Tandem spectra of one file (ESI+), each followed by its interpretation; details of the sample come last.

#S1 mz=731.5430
374.259 = 22%,
374.760 = 11%,
377.267 = 100% [C21H38NaO4+],
378.271 = 24%
Best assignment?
The ion is C42H76NaO8+. Retention 490 s.

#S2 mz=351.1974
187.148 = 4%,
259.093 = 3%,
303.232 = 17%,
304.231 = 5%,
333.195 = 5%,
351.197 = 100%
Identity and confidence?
Unassigned. Retention 386 s.

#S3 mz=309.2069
123.046 = 12% [C7H7O2+],
179.109 = 6% [C11H15O2+],
193.123 = 100% [C12H17O2+],
194.128 = 11%
What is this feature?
Likely formula C18H28O4 ([M+H]+, ion C18H29O4+). Retention 415 s.

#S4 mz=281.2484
67.056 = 16%,
79.055 = 48% [C6H7+],
81.071 = 58% [C6H9+],
91.056 = 33% [C7H7+],
93.071 = 81% [C7H9+],
95.053 = 12%,
95.087 = 100% [C7H11+],
97.066 = 58% [C6H9O+],
105.045 = 12%,
105.070 = 24% [C8H9+],
107.087 = 44% [C8H11+],
109.102 = 38% [C8H13+],
119.086 = 20% [C9H11+],
121.102 = 86% [C9H13+],
123.118 = 19% [C9H15+],
133.103 = 31% [C10H13+],
135.118 = 90% [C10H15+],
147.119 = 24%,
149.135 = 37%,
213.186 = 34% [C13H25O2+],
263.237 = 18% [C18H31O+],
281.249 = 19% [C18H33O2+ (precursor)]
What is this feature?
The ion is C18H33O2+. This ion alone may not settle the call. Retention 367 s.

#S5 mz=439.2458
337.179 = 100% [C20H26NaO3+],
338.181 = 21%,
355.188 = 8%,
439.247 = 81% [C25H36NaO5+ (precursor)]
What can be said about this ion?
Likely formula C25H36O5 ([M+Na]+, ion C25H36NaO5+). Retention 452 s.

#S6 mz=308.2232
107.087 = 9% [C8H11+],
125.097 = 4% [C8H13O+],
135.083 = 5%,
138.127 = 5%,
163.076 = 6% [C10H11O2+],
164.108 = 100% [C10H14NO+],
165.112 = 10%,
178.127 = 5%,
192.140 = 55% [C12H18NO+],
193.150 = 4%,
262.219 = 6% [C17H28NO+],
288.199 = 9%,
290.212 = 13% [C18H28NO2+],
293.212 = 6%
Annotation?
The ion is C18H30NO3+. Retention 411 s.

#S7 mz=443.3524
107.086 = 17% [C8H11+],
119.087 = 39% [C9H11+],
123.119 = 17%,
131.087 = 14% [C10H11+],
133.102 = 42% [C10H13+],
135.118 = 14% [C10H15+],
137.134 = 15% [C10H17+],
147.117 = 25% [C11H15+],
159.118 = 12% [C12H15+],
161.098 = 32% [C11H13O+],
161.135 = 12% [C12H17+],
173.097 = 31% [C12H13O+],
173.133 = 12% [C13H17+],
175.114 = 38% [C12H15O+],
187.147 = 15%,
269.191 = 21% [C19H25O+],
271.242 = 12%,
407.331 = 33% [C29H43O+],
408.332 = 14%,
425.342 = 71% [C29H45O2+],
426.345 = 21%,
443.353 = 100% [C29H47O3+ (precursor)]
Annotation?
The ion is C29H47O3+. Retention 439 s.

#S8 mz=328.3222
72.083 = 10%,
90.092 = 9% [C4H12NO+],
283.264 = 100% [C18H35O2+],
284.267 = 18%,
328.321 = 17% [C20H42NO2+ (precursor)]
Annotation?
The ion is C20H42NO2+. Retention 455 s.

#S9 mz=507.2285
105.035 = 31% [C7H5O+ benzoyl],
117.071 = 10% [C9H9+],
122.062 = 5%,
224.107 = 14% [C15H14NO+ from *C(Cc1ccccc1)NC(=O)c1ccccc1],
238.123 = 100% [C16H16NO+ from *CC(Cc1ccccc1)NC(=O)c1ccccc1],
239.126 = 17%,
256.134 = 11% [C16H18NO2+]
Which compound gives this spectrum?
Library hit: Asperphenamate; C32H30N2O4; [M+H]+; O=C(NC(COC(=O)C(Cc1ccccc1)NC(=O)c1ccccc1)Cc1ccccc1)c1ccccc1. Retention 418 s.

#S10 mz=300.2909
62.064 = 13%,
83.087 = 5%,
85.102 = 14% [C6H13+],
93.071 = 6% [C7H9+],
95.087 = 37%,
97.103 = 14% [C7H13+],
105.071 = 6% [C8H9+],
109.102 = 16% [C8H13+],
119.086 = 8% [C9H11+],
123.118 = 5% [C9H15+],
133.103 = 6% [C10H13+],
134.106 = 5%,
137.095 = 5%,
137.129 = 5%,
147.118 = 6% [C11H15+],
169.115 = 7%,
178.122 = 5%,
282.281 = 100% [C18H36NO+],
283.265 = 65% [C18H35O2+],
284.266 = 9%,
300.286 = 6%
Which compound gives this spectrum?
The ion is C18H38NO2+. Retention 479 s.

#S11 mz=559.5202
83.088 = 13%,
95.087 = 22% [C7H11+],
97.103 = 15%,
109.102 = 27% [C8H13+],
114.093 = 14% [C6H12NO+],
121.103 = 19% [C9H13+],
123.118 = 27% [C9H15+],
133.102 = 23% [C10H13+],
135.118 = 19% [C10H15+],
137.134 = 18% [C10H17+],
147.117 = 21%,
149.133 = 17% [C11H17+],
161.133 = 17% [C12H17+],
163.150 = 16%,
165.165 = 13% [C12H21+],
175.149 = 14% [C13H19+],
179.179 = 13%,
245.227 = 68% [C18H29+],
246.229 = 17%,
263.238 = 100% [C18H31O+],
264.242 = 21%,
280.265 = 68% [C18H34NO+]
Annotation?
The ion is C36H67N2O2+. Retention 482 s.

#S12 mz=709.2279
135.045 = 54% [C8H7O2+],
136.048 = 4%,
143.050 = 5% [C10H7O+],
145.066 = 9% [C10H9O+],
151.040 = 7% [C8H7O3+],
161.061 = 5% [C10H9O2+],
173.061 = 100% [C11H9O2+],
174.064 = 12%,
185.061 = 27% [C12H9O2+],
187.076 = 12% [C12H11O2+],
203.071 = 32% [C12H11O3+],
204.074 = 4%,
215.071 = 6% [C13H11O3+],
233.082 = 22% [C13H13O4+],
267.066 = 5% [C16H11O4+],
289.087 = 7% [C19H13O3+],
307.097 = 12% [C19H15O4+],
319.097 = 8% [C20H15O4+],
337.108 = 11% [C20H17O5+],
371.212 = 6%
Identity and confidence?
The ion is C40H37O12+. Retention 380 s.
Ranked candidates for C20H18O6 [2M+H]+: 0.30 Sesamin, c1cc2c(cc1C1OCC3C(c4ccc5c(c4)OCO5)OCC13)OCO2; 0.70 something else

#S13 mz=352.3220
72.083 = 19%,
81.072 = 7%,
90.093 = 21% [C4H12NO+],
95.087 = 12% [C7H11+],
109.102 = 6% [C8H13+],
307.264 = 100% [C20H35O2+],
308.268 = 21%,
352.321 = 40% [C22H42NO2+ (precursor)]
Best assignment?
Likely formula C22H41NO2 ([M+H]+, ion C22H42NO2+). Retention 438 s.
Ranked candidates for C22H41NO2 [M+H]+: 0.43 2-(dimethylamino)ethyl (9Z,12Z)-octadeca-9,12-dienoate, CCCCCC=CCC=CCCCCCCCC(=O)OCCN(C)C; 0.07 CCCCCC=CCC=CCCCCCCCC(=O)OC(C)N(C)C (in silico); 0.50 something else

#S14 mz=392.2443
105.072 = 6%,
119.088 = 9%,
121.102 = 19% [C9H13+],
135.082 = 6% [C9H11O+],
139.112 = 10% [C9H15O+],
145.100 = 5%,
147.081 = 39% [C10H11O+],
148.082 = 6%,
149.097 = 15% [C10H13O+],
159.081 = 6% [C11H11O+],
161.098 = 76% [C11H13O+],
162.101 = 6%,
167.107 = 6% [C10H15O2+],
211.150 = 7%,
213.132 = 6%,
251.179 = 9%,
269.190 = 58% [C19H25O+],
270.196 = 13%,
297.186 = 45% [C20H25O2+],
298.185 = 12%,
315.196 = 100% [C20H27O3+],
316.201 = 23%
Annotation?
Level 3: related to the [M+NH4]+ ion of 6-acetyloxy-7-ethenyl-1,4a,7-trimethyl-3,4,4b,5,6,8,10,10a-octahydro-2H-phenanthrene-1-carboxylic acid, C=CC1(C)CC2=CCC3C(C)(C(=O)O)CCCC3(C)C2CC1OC(C)=O, with +O -H2 (+13.9793 Da). Ion C22H34NO5+, neutral C22H30O5. The link is tentative. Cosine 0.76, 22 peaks. Retention 387 s.

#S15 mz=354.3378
72.083 = 12%,
90.093 = 13% [C4H12NO+],
309.280 = 100% [C20H37O2+],
310.283 = 19%,
354.338 = 23% [C22H44NO2+ (precursor)]
Best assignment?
Likely formula C22H43NO2 ([M+H]+, ion C22H44NO2+). Retention 464 s.
Ranked candidates for C22H43NO2 [M+H]+: 0.18 2-(dimethylamino)ethyl (Z)-octadec-9-enoate, CCCCCCCCC=CCCCCCCCC(=O)OCCN(C)C; 0.09 1-(dimethylamino)ethyl (Z)-octadec-9-enoate, CCCCCCCCC=CCCCCCCCC(=O)OC(C)N(C)C; 0.73 something else

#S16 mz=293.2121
81.072 = 5%,
91.056 = 4% [C7H7+],
95.051 = 18% [C6H7O+],
95.086 = 4% [C7H11+],
105.070 = 4% [C8H9+],
108.058 = 4%,
109.066 = 3% [C7H9O+],
119.085 = 3%,
121.067 = 4%,
121.102 = 3% [C9H13+],
131.087 = 5% [C10H11+],
145.101 = 4% [C11H13+],
149.098 = 8% [C10H13O+],
151.113 = 62% [C10H15O+],
152.115 = 5%,
163.110 = 5%,
165.130 = 7% [C11H17O+],
177.128 = 4% [C12H17O+],
179.144 = 7% [C12H19O+],
249.221 = 4%,
275.199 = 4%,
293.212 = 100% [C18H29O3+ (precursor)]
What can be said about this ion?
The ion is C18H29O3+. Retention 406 s.

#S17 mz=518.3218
86.099 = 7%,
95.088 = 7%,
104.108 = 54% [C5H14NO+],
146.983 = 21% [C2H5NaO4P+],
167.109 = 5%,
184.074 = 100%,
209.122 = 5%,
293.215 = 16%,
313.247 = 7%,
313.280 = 16% [C22H35N+•],
314.281 = 5%,
335.194 = 6%,
459.249 = 92% [C21H41NaO7P+],
460.250 = 23%,
461.254 = 5%,
473.204 = 7%,
502.326 = 5%,
515.363 = 6%,
516.344 = 9%,
518.324 = 23% [C24H50NNaO7P+ (precursor)]
What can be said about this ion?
The ion is C24H50NNaO7P+. Retention 423 s.

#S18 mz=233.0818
115.055 = 84% [C9H7+],
116.059 = 7%,
117.070 = 15% [C9H9+],
127.055 = 6% [C10H7+],
128.063 = 5%,
129.071 = 10% [C10H9+],
143.050 = 91% [C10H7O+],
144.053 = 8%,
145.066 = 23% [C10H9O+],
155.059 = 23%,
172.053 = 8%,
173.061 = 88% [C11H9O2+],
174.063 = 8%,
185.061 = 100% [C12H9O2+],
186.064 = 11%
Best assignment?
The ion is C13H13O4+. Class: Benzodioxoles. Possibly an in-source product of S12. Retention 378 s.

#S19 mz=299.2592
67.057 = 12%,
71.052 = 20%,
79.056 = 41%,
81.072 = 67% [C6H9+],
91.056 = 33% [C7H7+],
93.071 = 80% [C7H9+],
95.087 = 82% [C7H11+],
97.066 = 57%,
105.047 = 14%,
105.071 = 27% [C8H9+],
107.087 = 64% [C8H11+],
109.102 = 47% [C8H13+],
111.082 = 20%,
119.087 = 21% [C9H11+],
121.102 = 100% [C9H13+],
123.117 = 15% [C9H15+],
133.101 = 28% [C10H13+],
135.118 = 78% [C10H15+],
147.118 = 21% [C11H15+],
149.134 = 31% [C11H17+],
213.185 = 19%,
263.237 = 14%
Annotation?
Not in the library, but it fragments like 11-deoxy Prostaglandin F1-beta (CCCCCC(O)C=CC1CCC(O)C1CCCCCCC(=O)O) offset by -42.0106 = -C2H2O. Likely C18H34O3, observed as [M+H]+. Treat the relationship as a lead only. Retention 366 s.

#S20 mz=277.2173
67.055 = 10% [C5H7+],
79.057 = 26%,
81.034 = 19% [C5H5O+],
81.073 = 22%,
91.056 = 22%,
93.071 = 36% [C7H9+],
95.052 = 36%,
95.087 = 25% [C7H11+],
105.048 = 19%,
105.071 = 39% [C8H9+],
107.087 = 28% [C8H11+],
109.067 = 12%,
119.086 = 23% [C9H11+],
121.067 = 17% [C8H9O+],
133.103 = 35% [C10H13+],
135.118 = 20% [C10H15+],
147.120 = 11%,
149.133 = 15% [C11H17+],
151.111 = 30%,
161.132 = 14%,
165.128 = 15% [C11H17O+],
277.217 = 100% [C18H29O2+ (precursor)]
Best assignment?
The ion is C18H29O2+. Retention 444 s.

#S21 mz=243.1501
91.056 = 12%,
103.056 = 3% [C8H7+],
117.059 = 5%,
118.066 = 50% [C8H8N+],
119.067 = 4%,
142.066 = 4% [C10H8N+],
143.073 = 3%,
144.081 = 22% [C10H10N+],
145.080 = 3%,
146.061 = 2% [C9H8NO+],
158.085 = 2%,
159.093 = 10% [C10H11N2+],
160.078 = 3% [C10H10NO+],
186.081 = 14% [C11H10N2O+•],
187.087 = 46% [C11H11N2O+],
188.090 = 4%,
199.087 = 2% [C12H11N2O+],
243.150 = 100% [C15H19N2O+ (precursor)]
Identity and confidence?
Likely formula C15H18N2O ([M+H]+, ion C15H19N2O+). Retention 371 s.
Ranked candidates for C15H18N2O [M+H]+: 0.27 5-benzylidene-3-butyl-2-methylimidazol-4-one, CCCCN1C(=O)C(=Cc2ccccc2)N=C1C; 0.73 something else

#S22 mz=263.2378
79.055 = 17% [C6H7+],
81.072 = 63% [C6H9+],
91.056 = 19%,
93.072 = 30%,
95.086 = 100% [C7H11+],
105.046 = 14%,
105.070 = 22% [C8H9+],
107.087 = 29% [C8H11+],
109.103 = 47% [C8H13+],
119.086 = 40% [C9H11+],
121.103 = 22% [C9H13+],
123.119 = 32% [C9H15+],
133.101 = 34% [C10H13+],
135.119 = 22%,
137.132 = 21%,
147.118 = 38% [C11H15+],
149.132 = 16%,
151.149 = 15% [C11H19+],
161.133 = 28% [C12H17+],
163.150 = 11% [C12H19+],
245.226 = 41%,
263.237 = 36% [C18H31O+ (precursor)]
Best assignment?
The ion is C18H31O+. Class: Fatty Acyls. Retention 481 s.

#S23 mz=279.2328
67.057 = 30%,
79.057 = 20%,
81.071 = 72% [C6H9+],
91.057 = 7%,
93.071 = 15% [C7H9+],
95.087 = 100% [C7H11+],
105.071 = 8% [C8H9+],
107.087 = 19% [C8H11+],
109.103 = 34% [C8H13+],
119.085 = 7%,
121.102 = 15% [C9H13+],
123.117 = 13% [C9H15+],
131.086 = 16% [C10H11+],
133.102 = 10% [C10H13+],
135.117 = 19% [C10H15+],
137.133 = 9% [C10H17+],
145.103 = 7% [C11H13+],
147.119 = 10% [C11H15+],
149.133 = 13% [C11H17+],
159.118 = 8%,
173.134 = 10%,
279.232 = 6% [C18H31O2+ (precursor)]
Identity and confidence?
The ion is C18H31O2+. Class: Fatty Acyls. Retention 425 s.

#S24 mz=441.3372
95.087 = 23% [C7H11+],
107.087 = 13% [C8H11+],
121.101 = 12% [C9H13+],
131.087 = 15% [C10H11+],
133.103 = 43% [C10H13+],
135.118 = 13% [C10H15+],
145.101 = 29% [C11H13+],
147.080 = 15% [C10H11O+],
147.117 = 27% [C11H15+],
159.117 = 14% [C12H15+],
161.098 = 24% [C11H13O+],
173.097 = 34% [C12H13O+],
173.132 = 17%,
175.113 = 28% [C12H15O+],
257.228 = 11% [C19H29+],
267.174 = 12%,
269.191 = 37% [C19H25O+],
365.285 = 13% [C26H37O+],
393.316 = 20% [C28H41O+],
405.315 = 14%,
423.329 = 25% [C29H43O2+],
441.338 = 100% [C29H45O3+ (precursor)]
Best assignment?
The ion is C29H45O3+. Class: Steroids and steroid derivatives. Retention 426 s.

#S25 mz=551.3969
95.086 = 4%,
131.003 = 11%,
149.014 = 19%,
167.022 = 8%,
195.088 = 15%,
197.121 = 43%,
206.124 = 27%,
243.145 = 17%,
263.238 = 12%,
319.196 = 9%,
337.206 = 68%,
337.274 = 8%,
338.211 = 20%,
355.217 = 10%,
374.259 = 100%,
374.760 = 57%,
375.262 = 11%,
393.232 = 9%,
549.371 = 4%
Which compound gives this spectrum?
No annotation. Retention 490 s.

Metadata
Source given for the study: food metagenome
Acquired on: maXis
Run details: setting: liquid; food category: food_source_plant; material: Sesame_oil; method: C18 reverse phase UHPLC, ESI positive, Bruker maXis impact HD; extract: ethanol-water (9:1)
Title: GFOP - Food - Beverage - Data set 1
